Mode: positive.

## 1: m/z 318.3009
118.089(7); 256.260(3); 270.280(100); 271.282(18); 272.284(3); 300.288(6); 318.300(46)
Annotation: Composition C18H40NO3+; not identified further. Estimated probability 0.99. Observed at 7.2 min.
Ranked candidates for C18H39NO3 [M+H]+: N,N-bis(2-hydroxyethyl)tetradecan-1-amine oxide, CCCCCCCCCCCCCC[N+]([O-])(CCO)CCO (27%); not listed (73%)
Annotated peaks: 318.300 C18H40NO3+ (precursor); 300.288 C18H38NO2+; 270.280 C17H36NO+

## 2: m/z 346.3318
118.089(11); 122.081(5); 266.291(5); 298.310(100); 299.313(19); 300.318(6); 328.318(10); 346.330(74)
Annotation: Composition C20H44NO3+; not identified further. Estimated probability 1.00. Observed at 7.9 min.
Ranked candidates for C20H44NO3 [M]+: CCCCCCCCCCCCCCCC[N+](O)(CCO)CCO (in silico) (18%); not listed (82%)
Annotated peaks: 346.330 C20H44NO3+ (precursor); 328.318 C20H42NO2+; 298.310 C19H40NO+; 122.081 C4H12NO3+

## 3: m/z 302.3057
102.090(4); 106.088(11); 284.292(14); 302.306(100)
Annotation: Composition C18H40NO2+; not identified further. Estimated probability 1.00. Observed at 7.1 min.
Annotated peaks: 302.306 C18H40NO2+ (precursor); 284.292 C18H38NO+

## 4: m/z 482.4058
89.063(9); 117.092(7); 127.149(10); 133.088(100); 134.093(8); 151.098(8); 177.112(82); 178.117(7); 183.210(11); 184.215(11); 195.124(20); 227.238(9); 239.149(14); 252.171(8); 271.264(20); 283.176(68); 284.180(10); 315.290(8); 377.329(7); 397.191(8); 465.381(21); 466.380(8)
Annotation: Composition C25H56NO7+; not identified further. Estimated probability 0.93. Observed at 9.2 min.
Annotated peaks: 465.381 C25H53O7+; 283.176 C12H27O7+; 239.149 C10H23O6+; 227.238 C15H31O+; 195.124 C8H19O5+; 183.210 C13H27+; 127.149 C9H19+; 117.092 C6H13O2+

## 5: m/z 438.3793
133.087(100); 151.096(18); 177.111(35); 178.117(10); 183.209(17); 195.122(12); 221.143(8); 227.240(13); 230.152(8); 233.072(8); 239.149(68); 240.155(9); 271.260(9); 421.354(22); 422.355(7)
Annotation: Ion C23H52NO6+, likely [M+NH4]+ of C23H48O6; structure open. Estimated probability 0.95. Observed at 9.2 min.
Ranked candidates for C23H48O6 [M+NH4]+: 2-[2-[2-[2-(2-tridecoxyethoxy)ethoxy]ethoxy]ethoxy]ethanol, CCCCCCCCCCCCCOCCOCCOCCOCCOCCO (21%); not listed (79%)
Annotated peaks: 421.354 C23H49O6+; 239.149 C10H23O6+; 195.122 C8H19O5+; 183.209 C13H27+; 151.096 C6H15O4+

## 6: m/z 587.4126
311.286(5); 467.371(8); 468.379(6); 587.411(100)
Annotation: Ion C30H60NaO9+, likely [M+Na]+ of C30H60O9; structure open. This ion alone may not settle the call. Estimated probability 0.91. Observed at 10.3 min.

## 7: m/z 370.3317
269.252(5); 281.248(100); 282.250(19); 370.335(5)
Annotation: Composition C22H44NO3+; not identified further. Estimated probability 0.93. Observed at 7.9 min.
Annotated peaks: 370.335 C22H44NO3+ (precursor); 281.248 C18H33O2+

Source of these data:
Source given for the study: Homo sapiens
Instrument: maXis
Preparation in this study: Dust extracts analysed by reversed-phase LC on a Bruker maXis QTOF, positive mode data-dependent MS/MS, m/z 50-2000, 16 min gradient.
Health: no asthma
Material: child mattress dust
Data set: Mattress Dust
Tags: asthma
